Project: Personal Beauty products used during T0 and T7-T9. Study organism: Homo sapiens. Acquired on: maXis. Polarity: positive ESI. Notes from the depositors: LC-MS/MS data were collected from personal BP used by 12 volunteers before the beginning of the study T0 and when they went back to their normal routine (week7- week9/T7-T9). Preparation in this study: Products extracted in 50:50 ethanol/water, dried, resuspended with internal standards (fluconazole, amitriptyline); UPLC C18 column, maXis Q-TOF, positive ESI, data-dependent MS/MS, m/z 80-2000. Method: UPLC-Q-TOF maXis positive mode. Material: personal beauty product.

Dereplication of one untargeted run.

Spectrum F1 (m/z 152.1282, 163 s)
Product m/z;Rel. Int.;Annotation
99.0793;18;C6H11O+
109.0985;12;
117.0915;40;C6H13O2+
135.1013;100;C6H15O3+
What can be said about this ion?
Likely formula C6H14O3 ([M+NH4]+, ion C6H18NO3+). (p = 0.94).
Possible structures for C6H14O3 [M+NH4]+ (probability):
- Trimethylolpropane, CCC(CO)(CO)CO, p=0.12
- 1,1'-oxydi-2-propanol, CC(O)COCC(C)O, p=0.05
- something else, p=0.83

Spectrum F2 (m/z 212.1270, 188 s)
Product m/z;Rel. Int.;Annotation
75.0379;25;
103.0567;14;
105.0701;66;C8H9+
119.1023;19;
120.8968;14;
120.9186;11;
121.0684;22;
125.0923;17;
149.0596;18;C9H9O2+
151.1102;19;C10H15O+
159.0768;17;
176.1035;18;
194.9994;22;
195.1013;100;C11H15O3+
196.0983;17;C10H14NO3+
212.1290;17;C11H18NO3+ (precursor)
What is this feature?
Composition C11H18NO3+; not identified further. (p = 0.90)

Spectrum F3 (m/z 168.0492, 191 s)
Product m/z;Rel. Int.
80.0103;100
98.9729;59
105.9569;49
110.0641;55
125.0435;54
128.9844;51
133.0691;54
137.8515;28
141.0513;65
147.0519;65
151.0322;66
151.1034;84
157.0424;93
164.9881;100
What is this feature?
Not annotated.

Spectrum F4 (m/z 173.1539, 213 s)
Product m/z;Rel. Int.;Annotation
81.0701;12;C6H9+
95.0824;11;
111.1136;8;
133.9304;9;
137.0614;11;
137.1343;31;
150.0151;8;
151.0444;9;
154.0744;26;
155.1426;100;C10H19O+
156.1493;10;
156.9816;12;
173.1523;16;C10H21O2+ (precursor)
Annotation?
Likely formula C10H20O2 ([M+H]+, ion C10H21O2+). (p = 0.93).
Possible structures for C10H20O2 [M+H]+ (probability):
- Terpin, CC1(O)CCC(C(C)(C)O)CC1, p=0.30
- 5-hydroxy-3,7-dimethyloctanal, CC(C)CC(O)CC(C)CC=O, p=0.19
- 5-hexyloxolan-2-ol, CCCCCCC1CCC(O)O1, p=0.05
- something else, p=0.46

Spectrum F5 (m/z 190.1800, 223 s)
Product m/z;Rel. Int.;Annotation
81.0702;30;C6H9+
82.0737;12;
95.0876;31;
96.0887;13;
99.0800;66;C6H11O+
122.1129;12;
137.0938;12;
137.1328;90;C10H17+
138.1336;17;
145.1038;43;
154.0298;17;
155.1429;100;C10H19O+
156.1470;12;
156.1660;14;
169.0549;12;
172.1345;14;
172.1684;14;C10H22NO+
173.1166;17;
173.1480;12;
173.1715;14;
173.9336;10;
190.1823;13;
Annotation?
Composition C10H24NO2+; not identified further. (p = 0.96)

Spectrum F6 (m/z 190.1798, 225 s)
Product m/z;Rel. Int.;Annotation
81.0709;33;C6H9+
94.9132;10;
95.0839;16;
96.0867;11;
97.1007;8;C7H13+
99.0803;100;C6H11O+
100.0810;8;
115.9984;9;
125.0922;8;
125.9764;7;
132.9335;7;
137.1326;53;C10H17+
138.1362;16;
150.0806;10;
154.0791;11;
155.1123;7;
155.1428;62;C10H19O+
159.0289;8;
161.1191;7;
164.0138;7;
172.1631;10;
173.0929;7;
Annotation?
Composition C10H24NO2+; not identified further. (p = 0.96)

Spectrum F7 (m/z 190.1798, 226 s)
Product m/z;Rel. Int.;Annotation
81.0056;9;
81.0693;21;C6H9+
91.0546;10;
95.0664;9;
95.0848;39;C7H11+
95.1024;14;
99.0808;60;C6H11O+
122.8522;14;
137.1323;100;C10H17+
138.1349;33;
142.0754;9;
143.9989;23;
144.9858;10;
145.1001;13;
151.0027;11;
155.1428;89;C10H19O+
156.1480;40;
164.0521;11;
172.1684;11;C10H22NO+
173.0940;10;
174.1068;12;
183.1291;9;
What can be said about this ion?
Composition C10H24NO2+; not identified further. (p = 0.94)

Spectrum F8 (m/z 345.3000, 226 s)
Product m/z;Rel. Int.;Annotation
81.0695;7;C6H9+
99.0804;100;C6H11O+
100.0834;8;
137.1323;11;C10H17+
155.1432;16;C10H19O+
173.1533;3;
209.1174;5;
What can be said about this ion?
Composition C20H41O4+; not identified further. (p = 1.00)

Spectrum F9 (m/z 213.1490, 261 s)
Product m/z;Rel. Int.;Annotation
93.0679;7;
95.0865;7;C7H11+
97.0638;12;C6H9O+
107.0473;7;
107.0845;5;C8H11+
125.0593;9;C7H9O2+
126.0596;4;
133.1003;8;C10H13+
135.1161;58;C10H15+
136.1177;6;
139.0734;11;
149.1332;14;C11H17+
150.1348;6;
151.1120;18;C10H15O+
153.1275;100;C10H17O+
154.1299;11;
155.1323;5;
177.1265;22;C12H17O+
178.1294;7;
195.1388;62;C12H19O2+
196.1412;16;
213.1475;47;C12H21O3+ (precursor)
What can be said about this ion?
Composition C12H21O3+; not identified further. (p = 1.00)

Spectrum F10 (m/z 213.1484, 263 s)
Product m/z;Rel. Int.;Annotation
93.0708;11;C7H9+
94.0746;14;
95.0852;13;C7H11+
107.0853;19;C8H11+
111.0803;17;C7H11O+
116.9877;9;
125.0592;10;C7H9O2+
135.0400;9;
135.1163;49;C10H15+
136.0437;9;
136.1179;9;
139.0757;10;C8H11O2+
149.1315;17;C11H17+
153.1225;24;
168.1463;10;
177.1260;11;C12H17O+
181.1276;9;
185.0428;15;
195.1376;100;C12H19O2+
196.1445;28;
209.0867;11;
213.1481;31;C12H21O3+ (precursor)
Identity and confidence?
Composition C12H21O3+; not identified further. (p = 1.00)

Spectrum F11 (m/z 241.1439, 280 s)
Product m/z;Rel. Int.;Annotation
107.0863;4;
111.0414;3;
125.0596;4;
149.0963;3;
163.1147;7;
181.1213;16;C11H17O2+
191.1080;4;
193.1204;4;
197.1470;3;
209.1174;100;C12H17O3+
210.1216;9;
241.1440;20;C13H21O4+ (precursor)
Identity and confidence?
Likely formula C13H20O4 ([M+H]+, ion C13H21O4+). (p = 0.92)

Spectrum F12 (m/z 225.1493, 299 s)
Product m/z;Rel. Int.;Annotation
75.0445;6;C3H7O2+
91.0537;13;C7H7+
107.0840;7;
119.0865;8;C9H11+
131.0846;21;C10H11+
133.1016;58;C10H13+
134.1040;13;
141.0925;7;
141.9570;8;
147.1164;35;C11H15+
149.0955;14;C10H13O+
150.0978;6;
151.1132;43;
165.1268;6;C11H17O+
167.1419;6;C11H19O+
175.1115;72;C12H15O+
176.1148;16;
193.1223;35;C12H17O2+
194.1271;6;
207.1383;88;C13H19O2+
208.1430;14;
225.1487;100;C13H21O3+ (precursor)
Which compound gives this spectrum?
Composition C13H21O3+; not identified further. (p = 1.00)

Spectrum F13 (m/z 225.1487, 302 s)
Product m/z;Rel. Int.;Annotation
93.0698;15;C7H9+
105.0698;21;C8H9+
107.0849;18;C8H11+
109.0630;23;
131.0880;15;
133.1005;56;C10H13+
134.1037;18;
147.1168;86;C11H15+
149.1313;21;C11H17+
151.0742;20;C9H11O2+
151.1113;100;C10H15O+
165.1287;30;C11H17O+
167.1408;14;
169.0859;29;C9H13O3+
175.1111;20;C12H15O+
193.1203;34;
194.1250;18;
195.1328;17;
207.1368;54;C13H19O2+
209.1571;14;
213.1459;15;
225.1501;97;C13H21O3+ (precursor)
What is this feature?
Composition C13H21O3+; not identified further. (p = 1.00)

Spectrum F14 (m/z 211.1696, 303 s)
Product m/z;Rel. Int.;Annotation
81.0689;11;C6H9+
95.0855;20;C7H11+
109.1008;4;C8H13+
135.1171;10;C10H15+
137.1328;95;C10H17+
137.1601;3;
138.1361;6;
151.1480;16;C11H19+
152.1521;6;
161.1324;9;C12H17+
179.1429;45;C12H19O+
180.1491;5;
211.1702;100;C13H23O2+ (precursor)
Annotation?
Composition C13H23O2+; not identified further. (p = 0.99)

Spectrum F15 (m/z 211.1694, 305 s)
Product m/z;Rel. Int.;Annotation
81.0694;14;C6H9+
95.0837;8;
99.1153;4;C7H15+
101.0952;4;C6H13O+
109.1026;10;
115.9943;6;
135.1169;8;C10H15+
137.0567;5;
137.1102;7;
137.1322;100;C10H17+
138.1363;8;
139.0046;9;
151.0761;8;
151.1493;18;C11H19+
152.1554;5;
157.0083;8;
161.1310;6;C12H17+
167.0314;5;
179.1437;17;C12H19O+
180.1474;11;
195.1254;4;
211.1693;54;C13H23O2+ (precursor)
Identity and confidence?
Composition C13H23O2+; not identified further. (p = 0.99).
Possible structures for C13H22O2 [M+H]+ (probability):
- 1,5-Dimethyl-1-vinylhex-4-enyl propionate, C=CC(C)(CCC=C(C)C)OC(=O)CC, p=0.09
- Terpinyl propionate, CCC(=O)OC(C)(C)C1CC=C(C)CC1, p=0.07
- something else, p=0.84

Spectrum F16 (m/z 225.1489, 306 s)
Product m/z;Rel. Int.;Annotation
83.0021;12;
85.0651;11;C5H9O+
93.0689;20;C7H9+
94.0746;13;
108.0913;13;
109.0658;17;C7H9O+
109.0984;14;
111.0807;12;C7H11O+
121.0994;18;
131.0881;12;
133.1002;82;C10H13+
147.1153;90;C11H15+
148.1206;14;
151.0759;12;C9H11O2+
151.1118;100;C10H15O+
151.1504;14;
169.0878;20;
175.1131;27;C12H15O+
179.1418;18;C12H19O+
193.1208;45;C12H17O2+
207.1399;30;
225.1481;56;C13H21O3+ (precursor)
What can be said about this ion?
Composition C13H21O3+; not identified further. (p = 1.00)

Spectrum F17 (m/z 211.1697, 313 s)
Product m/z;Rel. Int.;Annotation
81.0722;6;
95.0846;34;C7H11+
109.1000;9;C8H13+
109.1172;5;
109.9328;6;
133.0806;5;
133.1058;5;
135.1171;15;C10H15+
137.0963;7;C9H13O+
137.1327;99;C10H17+
138.1375;12;
151.1491;15;C11H19+
152.1508;7;
161.1349;18;
172.1426;7;
178.1124;6;
179.1440;35;C12H19O+
180.1474;8;
189.0821;5;
193.1192;6;
194.1123;5;
211.1693;100;C13H23O2+ (precursor)
What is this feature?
Composition C13H23O2+; not identified further. (p = 1.00).
Possible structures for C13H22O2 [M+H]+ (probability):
- 1,5-Dimethyl-1-vinylhex-4-enyl propionate, C=CC(C)(CCC=C(C)C)OC(=O)CC, p=0.09
- Bornyl propanoate, CCC(=O)OC1CC2CCC1(C)C2(C)C, p=0.07
- (1-methyl-4-prop-1-en-2-ylcyclohexyl) propanoate, C=C(C)C1CCC(C)(OC(=O)CC)CC1, p=0.07
- methyl (5E)-7-methyl-4-propan-2-ylocta-5,7-dienoate, C=C(C)C=CC(CCC(=O)OC)C(C)C, p=0.03
- something else, p=0.74

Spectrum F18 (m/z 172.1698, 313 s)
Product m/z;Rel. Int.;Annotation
81.0694;28;C6H9+
83.0746;4;
93.0691;4;
95.0851;16;C7H11+
97.0638;9;
97.9923;4;
98.0986;4;
107.0855;6;
109.0071;4;
109.1011;6;C8H13+
110.0995;4;
111.0842;5;
113.1112;4;
135.1173;22;
136.1203;11;
137.1320;23;C10H17+
153.1266;24;
153.1606;5;
154.1304;9;
154.1592;100;C10H20N+
155.1610;13;
172.1695;22;C10H22NO+ (precursor)
What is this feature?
Likely formula C10H21NO ([M+H]+, ion C10H22NO+). (p = 0.95).
Possible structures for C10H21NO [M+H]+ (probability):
- 3-(aminomethyl)-3,5,5-trimethylcyclohexan-1-ol, CC1(C)CC(O)CC(C)(CN)C1, p=0.13
- 8-amino-2,6-dimethyloct-7-en-2-ol, CC(C=CN)CCCC(C)(C)O, p=0.03
- something else, p=0.84

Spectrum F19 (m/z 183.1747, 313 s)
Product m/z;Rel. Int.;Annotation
79.0529;8;C6H7+
81.0700;38;C6H9+
82.0720;15;
83.0844;14;C6H11+
85.0646;10;C5H9O+
95.0847;50;C7H11+
97.1027;16;
99.0786;9;
105.0317;8;
109.1004;9;C8H13+
111.1177;13;C8H15+
123.1168;15;C9H15+
129.0724;8;
137.1325;100;C10H17+
138.1355;20;
139.1471;12;C10H19+
144.0333;8;
152.1090;9;
156.1367;27;
162.0391;8;
172.0850;8;
183.1745;96;C12H23O+ (precursor)
What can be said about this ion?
Composition C12H23O+; not identified further. (p = 1.00)

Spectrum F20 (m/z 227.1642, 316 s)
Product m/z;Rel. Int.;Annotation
93.0693;23;C7H9+
97.0682;27;
111.0825;12;
135.1165;38;C10H15+
139.0767;100;C8H11O2+
139.1054;13;
141.0911;18;C8H13O2+
149.1302;16;
151.1159;27;
152.1160;20;
153.0903;32;C9H13O2+
153.1277;76;C10H17O+
158.0779;17;
177.1279;31;C12H17O+
178.1330;12;
194.0927;12;
195.1393;37;C12H19O2+
202.9463;17;
208.1564;13;
209.1522;76;C13H21O2+
210.1531;17;
227.1657;31;C13H23O3+ (precursor)
Best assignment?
Composition C13H23O3+; not identified further. (p = 0.99).
Possible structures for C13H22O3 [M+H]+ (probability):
- Methyl dihydrojasmonate, CCCCCC1C(=O)CCC1CC(=O)OC, p=0.32
- methyl 2-[2-(3-methylbutyl)-3-oxocyclopentyl]acetate, COC(=O)CC1CCC(=O)C1CCC(C)C, p=0.04
- something else, p=0.64

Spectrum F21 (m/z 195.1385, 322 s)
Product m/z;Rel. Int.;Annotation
93.0695;34;C7H9+
95.0854;11;C7H11+
97.0626;15;
107.0846;8;C8H11+
109.0641;9;C7H9O+
109.1013;11;C8H13+
111.0797;50;C7H11O+
133.1013;31;C10H13+
135.0802;6;C9H11O+
135.1168;55;C10H15+
136.1198;12;
149.1332;29;C11H17+
150.1382;7;
151.1116;94;C10H15O+
152.1160;15;
153.1263;48;C10H17O+
154.1324;12;
160.0738;7;
167.1431;20;C11H19O+
172.0899;8;
177.1269;41;C12H17O+
195.1376;100;C12H19O2+ (precursor)
What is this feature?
Composition C12H19O2+; not identified further. (p = 1.00)

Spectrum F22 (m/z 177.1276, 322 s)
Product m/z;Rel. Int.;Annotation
91.0533;15;C7H7+
93.0715;9;
107.0499;5;C7H7O+
107.0849;12;C8H11+
108.0903;7;
109.0985;5;
111.0780;5;
117.0685;7;C9H9+
119.0844;9;C9H11+
121.1033;10;
123.0772;5;
131.0853;14;C10H11+
133.1016;29;C10H13+
135.0789;11;C9H11O+
135.1171;29;C10H15+
137.1320;8;
138.1364;5;
149.1323;33;C11H17+
150.1342;9;
159.1155;35;C12H15+
161.1345;5;
177.1281;100;C12H17O+ (precursor)
Annotation?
Composition C12H17O+; not identified further. (p = 1.00)

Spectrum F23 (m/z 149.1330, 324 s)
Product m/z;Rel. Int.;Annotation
79.0541;4;C6H7+
80.0566;4;
81.0707;4;C6H9+
91.0535;2;C7H7+
93.0702;40;C7H9+
94.0711;4;
95.0862;6;C7H11+
96.0947;5;
97.0626;4;
105.0666;3;
107.0854;25;C8H11+
108.0886;4;
109.0612;3;
109.1014;4;C8H13+
121.1029;9;
126.9650;3;
149.1331;100;C11H17+ (precursor)
Which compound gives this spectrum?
Composition C11H17+; not identified further. (p = 1.00).
Possible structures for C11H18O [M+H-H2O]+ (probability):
- 2-(4-methylcyclohex-3-en-1-yl)but-3-en-2-ol, C=CC(C)(O)C1CC=C(C)CC1, p=0.07
- Nopol, CC1(C)C2CC=C(CCO)C1C2, p=0.07
- 2,5,5-trimethyl-6-methylidenebicyclo[2.2.1]heptan-2-ol, C=C1C2CC(CC2(C)O)C1(C)C, p=0.07
- something else, p=0.79

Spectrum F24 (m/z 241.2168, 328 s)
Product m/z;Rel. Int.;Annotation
95.0863;3;
97.1005;3;
123.1147;4;
223.2058;100;C15H27O+
224.2083;19;
241.2152;27;C15H29O2+ (precursor)
What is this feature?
Likely formula C15H28O2 ([M+H]+, ion C15H29O2+). (p = 0.93).
Possible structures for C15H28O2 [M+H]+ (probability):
- CC(C)(O)C1CCC2(C)CCCC(C)(O)C2C1, p=0.09
- 7-epi-ent-eudesmane-5,11-diol, CC1CCCC2(C)CCC(C(C)(C)O)CC12O, p=0.05
- 2,2-dimethyl-5-(6-methyloctan-2-yl)oxolan-3-one, CCC(C)CCCC(C)C1CC(=O)C(C)(C)O1, p=0.04
- something else, p=0.82

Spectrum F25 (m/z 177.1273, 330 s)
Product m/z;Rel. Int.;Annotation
79.0565;10;
91.0534;18;C7H7+
93.0325;16;C6H5O+
93.0709;7;C7H9+
107.0874;10;
115.0542;14;C9H7+
117.0760;11;
121.1000;10;C9H13+
123.0794;11;C8H11O+
125.9410;18;
133.0668;12;
133.1008;64;C10H13+
135.0810;17;C9H11O+
135.1173;16;C10H15+
136.1019;15;
147.1146;11;
149.1344;25;
149.1568;14;
159.1168;25;C12H15+
160.1116;4;
169.0061;15;
177.1271;100;C12H17O+ (precursor)
What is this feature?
Composition C12H17O+; not identified further. (p = 0.99)
